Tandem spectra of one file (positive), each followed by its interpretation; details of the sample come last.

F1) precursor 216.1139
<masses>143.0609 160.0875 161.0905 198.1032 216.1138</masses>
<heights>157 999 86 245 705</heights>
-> C12H14N3O+; most likely C12H13N3O as [M+H]+. No structure assigned. Likely class: Quinolines and derivatives. Retention time: 7.1 min.
Annotated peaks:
- 216.1138: precursor
- 198.1032: C12H12N3+ (loss of H2O)
- 160.0875: C9H10N3+ (loss of C3H4O)
- 143.0609: C9H7N2+ (loss of C3H7NO)
Structure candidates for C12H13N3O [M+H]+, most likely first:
- 0.19 CCC(=O)NNc1ccc2ccccc2n1 (in silico)
- 0.81 not listed

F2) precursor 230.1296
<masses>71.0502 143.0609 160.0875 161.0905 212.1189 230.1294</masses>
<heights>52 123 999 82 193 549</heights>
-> C13H16N3O+; most likely C13H15N3O as [M+H]+. No structure assigned. Retention time: 7.6 min.
Annotated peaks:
- 230.1294: precursor
- 212.1189: C13H14N3+ (loss of H2O)
- 160.0875: C9H10N3+ (loss of C4H6O)
- 143.0609: C9H7N2+ (loss of C4H9NO)
- 71.0502: C4H7O+
Structure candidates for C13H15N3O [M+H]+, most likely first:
- 0.09 CCCC(=O)NNc1ccc2ccccc2n1 (in silico)
- 0.04 CC(C)C(=O)NNc1ccc2ccccc2n1 (in silico)
- 0.87 not listed

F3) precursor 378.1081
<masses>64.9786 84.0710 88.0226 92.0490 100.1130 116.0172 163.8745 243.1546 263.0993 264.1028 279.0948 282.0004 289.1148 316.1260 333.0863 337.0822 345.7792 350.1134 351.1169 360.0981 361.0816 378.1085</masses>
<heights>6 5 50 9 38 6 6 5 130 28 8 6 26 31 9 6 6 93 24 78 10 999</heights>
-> Ion formula probably C21H17FN3OS+. Retention time: 7.8 min.
Annotated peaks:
- 378.1085: precursor
- 361.0816: C21H14FN2OS+ (loss of NH3)
- 360.0981: C21H15FN3S+ (loss of H2O)
- 350.1134: C20H17FN3S+ (loss of CO)
- 337.0822: C19H14FN2OS+ (loss of C2H3N)
- 333.0863: C20H14FN2S+ (loss of CH3NO)
- 316.1260: C20H15FN3+ (loss of CH2OS)
- 289.1148: C19H14FN2+ (loss of C2H3NOS)
- 279.0948: C17H12FN2O+ (loss of C4H5NS)
- 263.0993: C17H12FN2+
- 116.0172: C4H6NOS+
- 92.0490: C6H6N+
- 88.0226: C3H6NS+

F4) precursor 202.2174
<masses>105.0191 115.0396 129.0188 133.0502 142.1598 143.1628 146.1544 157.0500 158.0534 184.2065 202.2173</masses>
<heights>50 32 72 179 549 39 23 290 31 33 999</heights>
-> C12H28NO+; most likely C12H27NO as [M+H]+. No structure assigned. Retention time: 8.2 min.
Annotated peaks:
- 202.2173: precursor
- 184.2065: C12H26N+ (loss of H2O)
- 146.1544: C8H20NO+ (loss of C4H8)
- 142.1598: C9H20N+ (loss of C3H8O)
Structure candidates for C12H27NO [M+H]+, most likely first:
- 0.15 4-(dibutylamino)butan-2-ol, CCCCN(CCCC)CCC(C)O (in silico)
- 0.05 1-(dibutylamino)butan-2-ol, CCCCN(CCCC)CC(O)CC
- 0.80 not listed

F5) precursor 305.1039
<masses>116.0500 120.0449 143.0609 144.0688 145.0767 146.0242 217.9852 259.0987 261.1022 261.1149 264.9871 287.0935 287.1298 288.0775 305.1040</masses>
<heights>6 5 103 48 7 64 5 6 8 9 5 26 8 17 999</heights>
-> C17H13N4O2+; most likely C17H12N4O2 as [M+H]+. No structure assigned. Likely class: Diazanaphthalenes. Retention time: 8.2 min.
Annotated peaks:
- 305.1040: precursor
- 288.0775: C17H10N3O2+ (loss of NH3)
- 287.0935: C17H11N4O+ (loss of H2O)
- 261.1149: C16H13N4+ (loss of CO2)
- 259.0987: C16H11N4+ (loss of CH2O2)
- 145.0767: C9H9N2+
- 144.0688: C9H8N2+•
- 143.0609: C9H7N2+
- 120.0449: C7H6NO+
- 116.0500: C8H6N+
Structure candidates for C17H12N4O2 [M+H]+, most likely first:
- 0.19 O=c1[nH]c2ccccc2c(=O)n1N=Cc1c[nH]c2ccccc12
- 0.14 O=c1[nH]c2ccccc2c(=O)n1Nc1ccc2ccccc2n1 (in silico)
- 0.67 not listed

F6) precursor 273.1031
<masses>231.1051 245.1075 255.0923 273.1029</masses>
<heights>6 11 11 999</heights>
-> C18H13N2O+; most likely C18H12N2O as [M+H]+. No structure assigned. Retention time: 8.6 min.
Annotated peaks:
- 273.1029: precursor
- 255.0923: C18H11N2+ (loss of H2O)
- 245.1075: C17H13N2+ (loss of CO)
- 231.1051: C17H13N+•
Structure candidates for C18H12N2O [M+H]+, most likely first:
- 0.32 5,7-dihydroindolo[2,3-b]carbazol-6-ol, Oc1c2[nH]c3ccccc3c2cc2c1[nH]c1ccccc12
- 0.05 3-(quinolin-8-ylmethylidene)-1H-indol-2-one, O=C1Nc2ccccc2C1=Cc1cccc2cccnc12
- 0.04 3-(quinolin-2-ylmethylidene)-1H-indol-2-one, O=C1Nc2ccccc2C1=Cc1ccc2ccccc2n1
- 0.03 9-(4-hydroxyphenyl)-2,7-phenanthroline, Oc1ccc(-c2cnc3ccc4ccncc4c3c2)cc1
- 0.56 not listed

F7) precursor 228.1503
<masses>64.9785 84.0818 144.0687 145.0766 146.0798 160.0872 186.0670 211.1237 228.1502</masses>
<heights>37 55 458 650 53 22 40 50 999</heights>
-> C14H18N3+; most likely C14H17N3 as [M+H]+. No structure assigned. Likely class: Quinolines and derivatives. Retention time: 9.4 min.
Annotated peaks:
- 228.1502: precursor
- 211.1237: C14H15N2+ (loss of NH3)
- 145.0766: C9H9N2+ (loss of C5H9N)
- 144.0687: C9H8N2+•
- 84.0818: C5H10N+

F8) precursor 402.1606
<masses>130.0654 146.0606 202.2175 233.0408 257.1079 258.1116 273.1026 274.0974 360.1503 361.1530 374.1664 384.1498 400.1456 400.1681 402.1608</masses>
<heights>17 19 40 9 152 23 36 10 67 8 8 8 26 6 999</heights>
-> Formula only (level 4): C17H17F2N9O, [M+H]+. Retention time: 9.8 min.
Annotated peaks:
- 402.1608: precursor
- 374.1664: C16H18F2N9+ (loss of CO)
- 360.1503: C15H16F2N9+ (loss of C2H2O)
- 274.0974: C10H9FN9+
- 257.1079: C8H11F2N8+
- 146.0606: C9H8NO+
- 130.0654: C9H8N+

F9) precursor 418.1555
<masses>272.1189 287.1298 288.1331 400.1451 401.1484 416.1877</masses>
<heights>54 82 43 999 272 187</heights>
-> Formula only (level 4): C17H17F2N9O2, [M+H]+. Retention time: 9.8 min.
Annotated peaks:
- 400.1451: C17H16F2N9O+ (loss of H2O)
- 288.1331: C11H14N9O+

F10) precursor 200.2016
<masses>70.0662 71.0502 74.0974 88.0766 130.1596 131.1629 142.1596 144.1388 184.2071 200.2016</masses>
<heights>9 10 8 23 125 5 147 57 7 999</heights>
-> C12H26NO+; most likely C12H25NO as [M+H]+. No structure assigned. Retention time: 10.3 min.
Annotated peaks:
- 200.2016: precursor
- 144.1388: C8H18NO+ (loss of C4H8)
- 142.1596: C9H20N+ (loss of C3H6O)
- 130.1596: C8H20N+ (loss of C4H6O)
- 88.0766: C4H10NO+
- 74.0974: C4H12N+
- 71.0502: C4H7O+
- 70.0662: C4H8N+
Structure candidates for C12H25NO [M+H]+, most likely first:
- 0.17 N,N-dibutylbutanamide, CCCCN(CCCC)C(=O)CCC
- 0.07 4-(dibutylamino)butanal, CCCCN(CCCC)CCCC=O
- 0.76 not listed

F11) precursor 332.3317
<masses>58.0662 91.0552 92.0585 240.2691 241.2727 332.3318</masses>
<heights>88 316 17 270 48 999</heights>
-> Benzyl-dimethyl-tetradecylammonium, CCCCCCCCCCCCCC[N+](C)(C)Cc1ccccc1 or a close isomer (C23H42N, [M]+). Likely class: Benzene and substituted derivatives. Retention time: 11.7 min.
Annotated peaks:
- 332.3318: precursor
- 240.2691: C16H34N+ (loss of C7H8)
- 91.0552: C7H7+
- 58.0662: C3H8N+
Structure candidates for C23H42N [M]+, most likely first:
- 0.97 Benzyl-dimethyl-tetradecylammonium, CCCCCCCCCCCCCC[N+](C)(C)Cc1ccccc1
- 0.03 not listed

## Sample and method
Species: Homo sapiens
Instrument: Q Exactive
Material: cultured cells
Data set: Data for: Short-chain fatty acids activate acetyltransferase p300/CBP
